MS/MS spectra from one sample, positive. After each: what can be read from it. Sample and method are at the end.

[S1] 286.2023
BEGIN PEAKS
[286.2019, 100] C15H28NO4+ (precursor)
[85.0286, 50] C4H5O2+
[227.1282, 11] C12H19O4+ (loss of C3H9N)
[144.1022, 11] C7H14NO2+
[81.0691, 8] C6H9+
[103.0352, 6]
[224.0292, 4]
[235.0349, 4]
[112.9931, 4]
[229.2220, 4]
[197.0459, 4]
[115.0759, 3] C6H11O2+
[145.0154, 3]
[165.0196, 3]
[195.0525, 3]
[220.9914, 3]
[141.9888, 3]
[239.1526, 3]
[178.8900, 3]
[183.1228, 3]
[125.0934, 3]
[216.9513, 3]
[220.9134, 3]
[211.0688, 3]
[213.0169, 3]
[251.1801, 3]
[255.1555, 3]
[222.9384, 3]
[190.0323, 3]
[215.0204, 2]
[193.1137, 2]
[269.0461, 2]
[173.1319, 1]
END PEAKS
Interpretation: CAR 8:1, C15H27NO4, [M+H]+; acylcarnitine by its class-specific fragments. RT = 3.7 min

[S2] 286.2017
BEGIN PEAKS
[286.2019, 100] C15H28NO4+ (precursor)
[85.0279, 38] C4H5O2+
[227.1287, 16] C12H19O4+ (loss of C3H9N)
[125.0964, 3] C8H13O+
[228.1307, 2]
[97.1004, 2]
[206.9818, 1]
[108.0902, 1]
[145.1030, 1]
[145.0496, 1]
[109.0669, 1]
[227.8963, 1]
[209.1182, 1]
[226.0561, 1]
[247.2455, 1]
[225.0738, 1]
[219.0479, 1]
[255.9498, 1]
[163.1181, 1]
[178.8869, 1]
[86.0335, 1]
[98.1014, 1]
[241.9732, 1]
[269.1461, 1]
[124.9928, 1]
[154.9805, 1]
[135.0429, 1]
[235.8254, 1]
END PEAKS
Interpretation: Ion formula C15H28NO4+; adduct and structure open. Class: Fatty Acyls. RT = 3.8 min

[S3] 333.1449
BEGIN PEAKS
[255.1133, 100] C15H15N2O2+ (loss of C2H6O3)
[301.1191, 82] C16H17N2O4+ (loss of CH4O)
[333.1454, 18] C17H21N2O5+ (precursor)
[227.1189, 17] C14H15N2O+
[302.1223, 15]
[212.0931, 14]
[256.1152, 12]
[315.1319, 11]
[240.0900, 11] C14H12N2O2+•
[199.1218, 11]
[241.0946, 11] C11H15NO5+•
[191.0779, 11]
[238.0867, 11] C15H12NO2+ (loss of C2H9NO3)
[283.1060, 10]
[210.0914, 10] C14H12NO+
[174.0917, 9] C11H12NO+
[227.0824, 8] C13H11N2O2+
[266.0810, 7] C16H12NO3+ (loss of CH9NO2)
[211.0847, 6]
[203.0790, 6]
[122.0607, 6] C7H8NO+
[232.1156, 6]
[331.2099, 6]
[239.0820, 5] C14H11N2O2+ (loss of C3H10O3)
[285.0930, 5]
[156.0664, 5] C7H10NO3+
[215.1175, 5] C13H15N2O+
[170.0942, 4]
[188.1099, 4]
[303.0991, 4]
[213.1020, 4] C13H13N2O+
[186.0874, 4]
[185.0720, 4]
[225.1017, 4]
[284.1053, 4]
[188.0905, 4]
END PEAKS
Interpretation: Ion C17H21N2O5+, likely [M+H]+ of C17H20N2O5; structure open. RT = 3.9 min

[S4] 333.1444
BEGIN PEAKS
[301.1187, 100] C16H17N2O4+ (loss of CH4O)
[333.1439, 76] C17H21N2O5+ (precursor)
[241.0964, 73] C14H13N2O2+ (loss of C3H8O3)
[255.1131, 71] C15H15N2O2+ (loss of C2H6O3)
[283.1084, 68] C16H15N2O3+ (loss of CH6O2)
[315.1345, 30] C17H19N2O4+ (loss of H2O)
[227.1191, 21]
[302.1226, 21]
[213.1055, 19]
[174.0917, 15] C11H12NO+
[212.0940, 14] C13H12N2O+•
[190.0840, 13]
[231.1122, 13] C13H15N2O2+
[256.1153, 13]
[242.0958, 13]
[136.0748, 13] C8H10NO+
[284.1100, 12]
[226.0753, 11]
[240.0886, 11] C14H12N2O2+•
[216.1036, 11]
[189.1014, 10] C11H13N2O+
[215.1149, 9]
[198.0834, 9]
[148.0755, 9] C9H10NO+
[211.0872, 9] C13H11N2O+
[291.1373, 8]
[210.0913, 8] C14H12NO+
[162.0921, 7] C10H12NO+
[146.0968, 7] C10H12N+
[138.0564, 7]
[233.1293, 6] C13H17N2O2+
[257.1254, 6]
[158.0936, 6]
[187.0853, 6]
[214.1071, 6]
[191.1167, 6]
END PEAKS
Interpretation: Ion C17H21N2O5+, likely [M+H]+ of C17H20N2O5; structure open. RT = 4.1 min

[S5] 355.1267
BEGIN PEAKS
[323.1000, 100] C16H16N2NaO4+ (loss of CH4O)
[355.1259, 51] C17H20N2NaO5+ (precursor)
[279.1122, 21] C17H15N2O2+ (loss of H5NaO3)
[324.1040, 21]
[167.1102, 6]
[255.1113, 5] C13H16N2NaO2+
[280.1067, 5]
[217.1245, 4]
[221.1555, 4]
[244.9288, 4]
[203.0789, 4]
[288.8418, 4]
[121.1026, 4]
[227.8404, 4]
[269.0901, 4]
[147.0858, 3]
[217.1549, 3]
[165.0043, 3]
[277.0703, 3]
[151.0162, 3]
[136.0768, 3]
[137.0219, 3]
[173.0650, 3]
[189.0797, 3]
[232.9506, 3]
[250.0515, 3]
[297.1203, 3]
[319.1292, 3]
[210.1236, 3]
[326.0925, 3]
[210.0845, 3]
[281.0385, 3]
[283.0654, 3]
[326.0108, 3]
[343.0968, 3]
[203.1031, 2]
END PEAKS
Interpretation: Ion C17H20N2NaO5+, likely [M+Na]+ of C17H20N2O5; structure open. This ion alone may not settle the call. RT = 4.1 min

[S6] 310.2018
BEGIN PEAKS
[310.2005, 100] C17H28NO4+ (precursor)
[85.0289, 65] C4H5O2+
[157.0506, 11]
[105.0709, 9]
[149.1000, 8]
[95.0872, 7]
[166.0535, 7]
[264.0570, 7]
[267.0891, 6]
[81.0703, 6] C6H9+
[249.0588, 6]
[251.0924, 6]
[283.1042, 6]
[93.0694, 6] C7H9+
[251.1269, 6] C14H19O4+ (loss of C3H9N)
[292.1090, 6]
[109.0969, 6]
[308.1788, 6]
[184.0720, 5]
[125.0772, 5]
[308.1307, 5]
[143.0909, 5]
[193.0691, 5]
[132.0891, 5]
[214.0489, 5]
[144.1037, 5]
[260.0612, 5]
[83.0186, 5]
[122.1092, 5]
[251.0433, 5]
[179.1050, 4]
[233.1188, 4]
[287.0803, 4]
[195.0535, 4]
[216.1173, 4]
[276.1162, 4]
END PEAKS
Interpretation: Ion formula C17H28NO4+; adduct and structure open. Class: Fatty Acyls. RT = 4.1 min

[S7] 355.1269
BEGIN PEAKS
[323.1010, 100] C16H16N2NaO4+ (loss of CH4O)
[355.1276, 61] C17H20N2NaO5+ (precursor)
[279.1128, 17] C17H15N2O2+ (loss of H5NaO3)
[324.1061, 12]
[297.1200, 7] C15H18N2NaO3+ (loss of C2H2O2)
[325.0809, 5]
[294.0561, 4]
[311.1945, 4]
[254.0927, 4]
[245.0255, 3]
[190.9092, 3]
[200.9595, 3]
[238.0041, 3]
[257.1677, 3]
[224.2055, 3]
[255.1066, 3]
[292.8752, 3]
[322.1162, 3]
[115.0765, 3]
[325.0484, 3]
[165.0295, 3]
[283.1227, 3]
[256.1194, 2]
[139.0772, 2]
[99.9841, 2]
[247.0468, 2]
[265.1158, 2]
[122.0578, 2]
[328.9518, 2]
[281.2537, 2]
[281.9364, 2]
[282.9919, 2]
END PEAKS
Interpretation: Ion C17H20N2NaO5+, likely [M+Na]+ of C17H20N2O5; structure open. This ion alone may not settle the call. RT = 4.1 min

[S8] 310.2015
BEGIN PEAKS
[310.2025, 100] C17H28NO4+ (precursor)
[85.0275, 59] C4H5O2+
[157.0478, 15]
[251.1269, 14] C14H19O4+ (loss of C3H9N)
[149.0937, 9]
[252.1276, 7]
[81.0686, 7]
[131.0896, 6]
[121.1004, 5] C9H13+
[113.0640, 4]
[283.9656, 4]
[197.0772, 4]
[110.9491, 3]
[249.1170, 3]
[85.0643, 3] C5H9O+
[105.0696, 3] C8H9+
[200.9447, 3]
[239.0416, 3]
[93.0713, 3]
[86.0277, 3]
[132.0908, 3]
[144.1038, 3]
[95.0319, 2]
[119.0819, 2]
[79.0526, 2]
[88.9566, 2]
[123.1177, 2]
[157.0902, 2]
[273.2101, 2]
[308.2682, 2]
[179.0671, 2]
[202.1044, 2]
[154.0904, 2]
[218.8634, 2]
[150.1042, 2]
[211.0950, 2]
END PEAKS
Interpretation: Ion formula C17H28NO4+; adduct and structure open. Class: Fatty Acyls. RT = 4.2 min

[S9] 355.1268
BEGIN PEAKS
[323.0996, 100] C16H16N2NaO4+ (loss of CH4O)
[355.1221, 27]
[324.1032, 24]
[145.0512, 9]
[243.0444, 7]
[293.2101, 7]
[236.1093, 7]
[260.0410, 6]
[325.0700, 6]
[172.0766, 6] C11H10NO+
[257.0479, 6]
[312.9740, 6]
[120.0630, 5]
[192.0833, 5]
[95.0880, 5]
[162.0525, 5] C7H9NNaO2+
[353.1032, 5]
[184.0610, 5] C8H10NO4+
[327.1158, 5]
[329.1964, 5]
[293.1350, 5]
[114.9823, 5]
[210.9682, 5]
[251.1250, 4]
[279.1039, 4]
[327.2555, 4]
[280.1253, 4]
[117.9787, 4]
[313.0897, 4]
[279.1832, 3]
[339.2403, 3]
[191.1467, 3]
[291.0513, 3]
[321.1266, 2]
[284.1852, 2]
END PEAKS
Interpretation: Ion C17H20N2NaO5+, likely [M+Na]+ of C17H20N2O5; structure open. This ion alone may not settle the call. RT = 4.2 min

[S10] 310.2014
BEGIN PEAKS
[310.2012, 100] C17H28NO4+ (precursor)
[85.0285, 48] C4H5O2+
[251.1268, 12] C14H19O4+ (loss of C3H9N)
[121.1000, 8]
[157.0505, 6]
[131.0853, 6] C10H11+
[81.0700, 4] C6H9+
[103.0392, 4] C4H7O3+
[86.0321, 3]
[149.0940, 3]
[105.0684, 3]
[93.0687, 2]
[123.1193, 2]
[123.0409, 2]
[207.0692, 2]
[209.0415, 2]
[303.1826, 2]
[298.0032, 2]
[245.2251, 1]
[225.0440, 1]
[235.0702, 1]
[277.0230, 1]
[111.0437, 1]
[289.0434, 1]
[292.2018, 1]
[106.0755, 1]
[91.0566, 1]
[180.9558, 1]
[227.0234, 1]
[251.1975, 1]
[151.0728, 1]
[215.1138, 1]
[218.8730, 1]
[228.0346, 1]
[271.1090, 1]
[275.2041, 1]
END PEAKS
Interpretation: Ion formula C17H28NO4+; adduct and structure open. Class: Fatty Acyls. RT = 4.2 min

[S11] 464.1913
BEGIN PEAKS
[288.1591, 100] C17H22NO3+
[203.0709, 49] C12H11O3+
[464.1891, 41] C23H30NO9+ (precursor)
[289.1636, 24]
[137.0591, 15] C8H9O2+
[204.0739, 12]
[310.9231, 3]
[374.0110, 3]
[407.9622, 3]
[364.9250, 3]
[287.0620, 3]
[439.0638, 3]
[150.0936, 3]
[250.9169, 3]
[313.1428, 3]
[318.9712, 3]
[394.9854, 3]
[143.0492, 2]
[116.0559, 2]
[247.0931, 2]
[256.1206, 2]
[285.1146, 2]
[147.0820, 2]
[159.0244, 2]
[171.0464, 2]
[226.0981, 2]
[145.0413, 2]
[170.0358, 2]
[215.8502, 2]
[273.1471, 2]
[215.0355, 2]
[251.0731, 2]
[287.8640, 2]
[298.1215, 2]
[335.0238, 2]
[132.0559, 2]
END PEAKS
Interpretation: Ion C23H30NO9+, likely [M+H]+ of C23H29NO9; structure open. Class: Organooxygen compounds. RT = 4.3 min.
Structure candidates for C23H29NO9 [M+H]+, most likely first: 20% COc1cc(C=CC=CC(=O)N2CCCCC2)ccc1OC1OC(C(=O)O)C(O)C(O)C1O (in silico); 80% something else

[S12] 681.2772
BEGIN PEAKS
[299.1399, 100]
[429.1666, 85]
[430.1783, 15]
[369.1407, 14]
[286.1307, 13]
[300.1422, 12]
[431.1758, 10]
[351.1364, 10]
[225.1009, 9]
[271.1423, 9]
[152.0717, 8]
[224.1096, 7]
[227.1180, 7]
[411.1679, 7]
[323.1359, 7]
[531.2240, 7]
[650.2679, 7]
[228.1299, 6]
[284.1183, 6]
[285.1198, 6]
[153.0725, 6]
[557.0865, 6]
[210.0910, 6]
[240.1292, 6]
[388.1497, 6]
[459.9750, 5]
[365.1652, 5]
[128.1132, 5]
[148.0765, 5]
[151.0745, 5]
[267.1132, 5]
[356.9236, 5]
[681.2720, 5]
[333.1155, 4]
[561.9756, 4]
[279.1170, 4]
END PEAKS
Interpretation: Not annotated. RT = 4.8 min

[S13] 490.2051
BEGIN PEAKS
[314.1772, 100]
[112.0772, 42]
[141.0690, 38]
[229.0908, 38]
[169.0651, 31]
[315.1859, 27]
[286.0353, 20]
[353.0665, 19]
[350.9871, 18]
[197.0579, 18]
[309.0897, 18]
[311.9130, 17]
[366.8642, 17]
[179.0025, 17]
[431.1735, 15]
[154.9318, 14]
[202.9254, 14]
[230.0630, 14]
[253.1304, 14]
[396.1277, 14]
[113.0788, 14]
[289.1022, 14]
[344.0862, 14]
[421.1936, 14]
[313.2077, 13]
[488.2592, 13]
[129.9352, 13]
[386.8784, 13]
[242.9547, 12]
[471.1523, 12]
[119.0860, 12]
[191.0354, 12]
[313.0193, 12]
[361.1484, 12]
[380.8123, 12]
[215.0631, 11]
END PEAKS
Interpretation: Not annotated. RT = 4.8 min

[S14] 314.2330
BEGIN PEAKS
[314.2331, 100] C17H32NO4+ (precursor)
[85.0285, 39] C4H5O2+
[255.1594, 13] C14H23O4+ (loss of C3H9N)
[144.1025, 3] C7H14NO2+
[135.1158, 3]
[256.1654, 2]
[213.0075, 1]
[83.0854, 1]
[86.0314, 1]
[153.1286, 1]
END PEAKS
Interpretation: CAR 10:1, C17H31NO4, [M+H]+; acylcarnitine by its class-specific fragments. RT = 5.1 min

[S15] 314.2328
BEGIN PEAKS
[314.2334, 100] C17H32NO4+ (precursor)
[85.0281, 34] C4H5O2+
[255.1612, 10]
[144.1017, 3] C7H14NO2+
[153.1281, 2] C10H17O+
[256.1645, 2]
[135.1163, 1]
[97.0645, 1]
[255.1302, 1]
[86.0292, 1]
END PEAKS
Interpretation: Ion formula C17H32NO4+; adduct and structure open. Class: Fatty Acyls. RT = 5.1 min

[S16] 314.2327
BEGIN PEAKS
[314.2340, 100] C17H32NO4+ (precursor)
[85.0287, 27] C4H5O2+
[255.1592, 18] C14H23O4+ (loss of C3H9N)
[312.2189, 2]
[197.1071, 2]
[213.1009, 2]
[153.1272, 1] C10H17O+
[144.1040, 1]
[80.9494, 1]
[299.1018, 1]
[91.0566, 1]
[138.0619, 1]
[218.9762, 1]
[194.0959, 1]
[242.8678, 1]
[84.0939, 1]
[241.0980, 1]
[221.0771, 1]
[270.1343, 1]
[209.1122, 1]
[223.1486, 1]
[265.3099, 1]
[135.1165, 1]
[202.0550, 1]
[206.0848, 1]
[81.0692, 1]
[207.0327, 1]
[288.1574, 1]
[141.0155, 1]
[287.1345, 1]
[288.0547, 1]
[297.2262, 1]
[156.0980, 1]
[217.0175, 1]
[256.1674, 1]
[153.0201, 1]
END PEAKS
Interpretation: Ion formula C17H32NO4+; adduct and structure open. Class: Fatty Acyls. RT = 5.1 min

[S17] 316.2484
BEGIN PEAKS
[316.2487, 100] C17H34NO4+ (precursor)
[85.0283, 35] C4H5O2+
[257.1755, 8] C14H25O4+ (loss of C3H9N)
[86.0320, 3]
[144.1030, 2]
[155.1414, 2]
[258.1785, 2]
END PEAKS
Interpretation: Lipid: CAR 10:0 (C17H33NO4, [M+H]+). RT = 5.5 min

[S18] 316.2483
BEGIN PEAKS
[316.2489, 100] C17H34NO4+ (precursor)
[85.0282, 31] C4H5O2+
[257.1753, 10] C14H25O4+ (loss of C3H9N)
[155.1435, 3] C10H19O+
[144.1019, 3] C7H14NO2+
[258.1773, 2]
[86.0322, 1]
END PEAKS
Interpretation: Lipid: CAR 10:0 (C17H33NO4, [M+H]+). The spectrum gives chain length, not branching or attachment site. RT = 5.5 min

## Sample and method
Organism: Homo sapiens
Instrument: maXis 4G
Preparation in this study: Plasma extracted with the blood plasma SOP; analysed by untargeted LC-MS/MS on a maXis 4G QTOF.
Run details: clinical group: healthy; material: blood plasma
Study: Nobel twin study blood plasma
Tags: blood, serum, twins, NAFLD, Cirrhosis
